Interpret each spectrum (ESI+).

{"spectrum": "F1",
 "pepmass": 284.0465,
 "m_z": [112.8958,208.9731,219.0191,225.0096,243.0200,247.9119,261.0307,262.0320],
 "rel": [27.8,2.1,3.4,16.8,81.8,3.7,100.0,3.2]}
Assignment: Unassigned. Retention time: 21 s. CE 30.

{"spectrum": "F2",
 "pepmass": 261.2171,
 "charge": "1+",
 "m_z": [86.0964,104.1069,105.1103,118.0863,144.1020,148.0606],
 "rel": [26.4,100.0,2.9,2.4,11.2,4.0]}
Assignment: Formula only (level 4): C13H28N2O3, [M+H]+. Retention time: 26 s. CE 30.
Peak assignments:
  m/z 86.0964 C5H12N+
  m/z 104.1069 C5H14NO+
  m/z 144.1020 C7H14NO2+

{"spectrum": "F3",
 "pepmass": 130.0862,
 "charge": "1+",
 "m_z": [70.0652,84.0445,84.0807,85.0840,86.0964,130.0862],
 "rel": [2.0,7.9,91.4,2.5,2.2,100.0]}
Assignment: Composition C6H12NO2+; not identified further. Class: Carboxylic acids and derivatives. (p = 1.00). Retention time: 28 s. CE 30.
Peak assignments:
  m/z 84.0445 C4H6NO+ (C2H6O lost)
  m/z 84.0807 C5H10N+ (CH2O2 lost)
  m/z 130.0862 C6H12NO2+ (precursor)

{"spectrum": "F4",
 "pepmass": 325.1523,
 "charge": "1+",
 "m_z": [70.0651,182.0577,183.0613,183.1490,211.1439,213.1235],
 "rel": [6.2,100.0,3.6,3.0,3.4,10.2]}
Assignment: Composition C14H26KN2O4+; not identified further. This ion alone may not settle the call. (p = 0.97). Retention time: 26 s. CE 30.
Peak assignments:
  m/z 70.0651 C4H8N+
  m/z 182.0577 C7H13KNO2+
  m/z 213.1235 C10H17N2O3+

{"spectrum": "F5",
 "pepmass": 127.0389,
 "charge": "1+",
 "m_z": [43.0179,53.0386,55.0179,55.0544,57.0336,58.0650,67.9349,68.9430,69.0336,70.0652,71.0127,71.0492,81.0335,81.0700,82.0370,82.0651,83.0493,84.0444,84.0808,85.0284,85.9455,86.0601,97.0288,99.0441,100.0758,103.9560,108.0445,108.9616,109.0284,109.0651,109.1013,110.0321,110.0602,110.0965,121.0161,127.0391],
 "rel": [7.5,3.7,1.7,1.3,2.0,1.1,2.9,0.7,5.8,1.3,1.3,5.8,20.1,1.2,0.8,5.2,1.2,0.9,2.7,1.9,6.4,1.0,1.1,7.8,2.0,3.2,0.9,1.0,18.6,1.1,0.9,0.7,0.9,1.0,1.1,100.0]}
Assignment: Level 4: C6H7O3+. Retention time: 13 s. CE 30.
Peak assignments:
  m/z 43.0179 C2H3O+ (C4H4O2 lost)
  m/z 53.0386 C4H5+ (C2H2O3 lost)
  m/z 55.0179 C3H3O+ (C3H4O2 lost)
  m/z 55.0544 C4H7+ (C2O3 lost)
  m/z 57.0336 C3H5O+ (C3H2O2 lost)
  m/z 69.0336 C4H5O+ (C2H2O2 lost)
  m/z 71.0127 C3H3O2+ (C3H4O lost)
  m/z 71.0492 C4H7O+ (C2O2 lost)
  m/z 81.0335 C5H5O+ (CH2O2 lost)
  m/z 83.0493 C5H7O+ (CO2 lost)
  m/z 85.0284 C4H5O2+ (C2H2O lost)
  m/z 97.0288 C5H5O2+ (CH2O lost)
  m/z 99.0441 C5H7O2+ (CO lost)
  m/z 109.0284 C6H5O2+ (H2O lost)
  m/z 127.0391 C6H7O3+ (precursor)

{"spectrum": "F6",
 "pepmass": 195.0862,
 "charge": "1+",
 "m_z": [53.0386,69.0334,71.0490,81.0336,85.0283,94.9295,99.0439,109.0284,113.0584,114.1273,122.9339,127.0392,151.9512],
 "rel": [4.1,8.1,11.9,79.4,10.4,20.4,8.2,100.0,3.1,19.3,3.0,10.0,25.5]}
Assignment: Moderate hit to Quebrachitol, OC1C(O)C(O)C(O)C(O)C1OC; C7H14O6 as [M+H]+. The formula is firmer than the structure. A positional isomer or stereoisomer could give the same spectrum. Class: Organic oxygen compounds > Organooxygen compounds. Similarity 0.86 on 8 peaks. Retention time: 23 s. CE 30.
Peak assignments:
  m/z 53.0386 C4H5+
  m/z 69.0334 C4H5O+
  m/z 71.0490 C4H7O+
  m/z 81.0336 C5H5O+
  m/z 85.0283 C4H5O2+
  m/z 99.0439 C5H7O2+ (C2H8O4 lost)
  m/z 109.0284 C6H5O2+ (CH10O4 lost)
  m/z 127.0392 C6H7O3+ (CH8O3 lost)

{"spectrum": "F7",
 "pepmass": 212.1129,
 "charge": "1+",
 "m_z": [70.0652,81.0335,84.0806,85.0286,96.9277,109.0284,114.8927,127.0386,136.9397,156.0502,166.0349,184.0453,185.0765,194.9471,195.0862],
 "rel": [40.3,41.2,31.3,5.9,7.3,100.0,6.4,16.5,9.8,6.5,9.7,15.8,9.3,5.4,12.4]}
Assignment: Composition C7H18NO6+; not identified further. Class: Organooxygen compounds. (p = 1.00). Retention time: 23 s. CE 30.
Peak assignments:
  m/z 81.0335 C5H5O+
  m/z 85.0286 C4H5O2+
  m/z 109.0284 C6H5O2+
  m/z 127.0386 C6H7O3+ (CH11NO3 lost)
  m/z 156.0502 C3H10NO6+ (C4H8 lost)
  m/z 195.0862 C7H15O6+ (NH3 lost)

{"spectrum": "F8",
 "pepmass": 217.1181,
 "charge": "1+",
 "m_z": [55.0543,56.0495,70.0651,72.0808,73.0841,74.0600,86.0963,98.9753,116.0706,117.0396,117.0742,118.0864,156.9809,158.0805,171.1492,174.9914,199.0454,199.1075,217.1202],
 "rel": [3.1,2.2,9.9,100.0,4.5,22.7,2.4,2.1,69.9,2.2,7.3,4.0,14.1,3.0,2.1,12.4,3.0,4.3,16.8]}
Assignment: Ion C9H17N2O4+, likely [M+H]+ of C9H16N2O4; structure open. Class: Carboxylic acids and derivatives. (p = 0.98). Retention time: 26 s. CE 30.
Peak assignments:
  m/z 70.0651 C4H8N+
  m/z 72.0808 C4H10N+
  m/z 74.0600 C3H8NO+
  m/z 116.0706 C5H10NO2+
  m/z 118.0864 C5H12NO2+ (C4H5NO2 lost)
  m/z 199.1075 C9H15N2O3+ (H2O lost)
  m/z 217.1202 C9H17N2O4+ (precursor)
Possible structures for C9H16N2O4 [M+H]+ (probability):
  30% H-thr-pro-oh, CC(O)C(N)C(=O)N1CCCC1C(=O)O
  70% none of these

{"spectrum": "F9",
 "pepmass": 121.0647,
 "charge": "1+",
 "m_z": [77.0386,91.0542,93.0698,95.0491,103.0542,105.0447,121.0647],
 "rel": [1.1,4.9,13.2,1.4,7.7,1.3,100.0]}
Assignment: Composition C8H9O+; not identified further. (p = 1.00). Retention time: 26 s. CE 30.
Peak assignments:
  m/z 77.0386 C6H5+ (C2H4O lost)
  m/z 91.0542 C7H7+ (CH2O lost)
  m/z 93.0698 C7H9+ (CO lost)
  m/z 95.0491 C6H7O+ (C2H2 lost)
  m/z 103.0542 C8H7+ (H2O lost)
  m/z 121.0647 C8H9O+ (precursor)

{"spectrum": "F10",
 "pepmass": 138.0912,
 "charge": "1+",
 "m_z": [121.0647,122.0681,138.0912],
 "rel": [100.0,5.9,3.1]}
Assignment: Composition C8H12NO+; not identified further. (p = 1.00). Retention time: 26 s. CE 30.
Peak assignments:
  m/z 121.0647 C8H9O+ (NH3 lost)
  m/z 138.0912 C8H12NO+ (precursor)

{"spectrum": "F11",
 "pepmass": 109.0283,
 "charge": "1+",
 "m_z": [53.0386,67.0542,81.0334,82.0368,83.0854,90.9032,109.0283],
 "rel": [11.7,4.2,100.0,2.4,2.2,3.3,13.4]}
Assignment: Composition C6H5O2+; not identified further. (p = 1.00). Retention time: 7 s. CE 30.
Peak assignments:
  m/z 53.0386 C4H5+ (C2O2 lost)
  m/z 81.0334 C5H5O+ (CO lost)
  m/z 109.0283 C6H5O2+ (precursor)
Possible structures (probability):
  27% 1,4-benzoquinone, O=C1C=CC(=O)C=C1 as [M+H]+
  10% 5-Hydroxymethyl-2-furancarboxaldehyde, O=Cc1ccc(CO)o1 as [M+H-H2O]+
  6% 1,2-Benzoquinone, O=C1C=CC=CC1=O as [M+H]+
  57% none of these

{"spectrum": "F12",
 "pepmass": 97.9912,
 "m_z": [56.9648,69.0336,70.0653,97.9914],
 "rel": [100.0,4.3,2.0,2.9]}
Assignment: Unknown. Retention time: 8 s. CE 30.

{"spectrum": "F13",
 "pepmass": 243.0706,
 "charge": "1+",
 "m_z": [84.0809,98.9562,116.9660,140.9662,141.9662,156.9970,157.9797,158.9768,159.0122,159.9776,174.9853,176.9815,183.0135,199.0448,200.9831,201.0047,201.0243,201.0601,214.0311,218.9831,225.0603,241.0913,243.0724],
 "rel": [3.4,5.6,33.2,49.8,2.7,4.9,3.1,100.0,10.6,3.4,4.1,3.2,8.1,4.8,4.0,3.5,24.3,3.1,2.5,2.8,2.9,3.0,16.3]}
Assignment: Unassigned. Retention time: 10 s. CE 30.

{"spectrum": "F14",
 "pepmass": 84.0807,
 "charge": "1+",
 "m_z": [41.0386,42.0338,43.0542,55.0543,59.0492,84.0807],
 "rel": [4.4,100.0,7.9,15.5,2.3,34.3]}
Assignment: Composition C5H10N+; not identified further. Class: Organonitrogen compounds. (p = 0.99). Retention time: 3 s. CE 30.
Peak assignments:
  m/z 41.0386 C3H5+ (C2H5N lost)
  m/z 42.0338 C2H4N+ (C3H6 lost)
  m/z 43.0542 C3H7+ (C2H3N lost)
  m/z 55.0543 C4H7+ (CH3N lost)
  m/z 84.0807 C5H10N+ (precursor)

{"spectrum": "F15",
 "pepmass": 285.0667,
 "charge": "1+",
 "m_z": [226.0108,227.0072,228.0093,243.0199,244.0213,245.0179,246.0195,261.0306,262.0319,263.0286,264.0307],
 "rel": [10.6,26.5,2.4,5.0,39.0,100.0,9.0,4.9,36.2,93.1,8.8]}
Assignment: Unknown. Retention time: 20 s. CE 30.

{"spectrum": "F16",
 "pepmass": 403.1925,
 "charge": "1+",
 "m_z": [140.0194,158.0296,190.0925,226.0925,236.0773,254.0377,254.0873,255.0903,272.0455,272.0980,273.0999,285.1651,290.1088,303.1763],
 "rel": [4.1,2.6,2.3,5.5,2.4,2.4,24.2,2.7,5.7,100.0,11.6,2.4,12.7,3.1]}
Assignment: Not annotated. Retention time: 28 s. CE 30.

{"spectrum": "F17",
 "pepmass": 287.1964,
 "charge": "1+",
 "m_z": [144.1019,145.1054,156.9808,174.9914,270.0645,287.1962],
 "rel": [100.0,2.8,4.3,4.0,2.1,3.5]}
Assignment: Composition C14H27N2O4+; not identified further. Class: Carboxylic acids and derivatives. (p = 0.98). Retention time: 26 s. CE 30.
Peak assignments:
  m/z 144.1019 C7H14NO2+
  m/z 287.1962 C14H27N2O4+ (precursor)

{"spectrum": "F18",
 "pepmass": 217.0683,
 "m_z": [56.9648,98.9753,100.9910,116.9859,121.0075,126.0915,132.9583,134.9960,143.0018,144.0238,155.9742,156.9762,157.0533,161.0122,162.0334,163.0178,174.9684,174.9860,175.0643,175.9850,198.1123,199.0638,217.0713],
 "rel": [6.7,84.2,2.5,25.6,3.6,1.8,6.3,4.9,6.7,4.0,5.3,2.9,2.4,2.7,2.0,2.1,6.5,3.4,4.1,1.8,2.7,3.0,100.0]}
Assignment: No confident match or formula. Retention time: 6 s. CE 30.

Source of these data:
Sample origin: Medicago sativa (alfalfa silage)
Instrument: Thermo Orbitrap Exploris 120
Sample: treatment: no inoculation (water spray control); material: alfalfa silage; method: positive mode; chromatography: Reversed phase; Phenomenex Kinetex HILIC (50 x 2.1 mm, 2.6 μm); factor: No inoculation; sample source: CK Silage
Data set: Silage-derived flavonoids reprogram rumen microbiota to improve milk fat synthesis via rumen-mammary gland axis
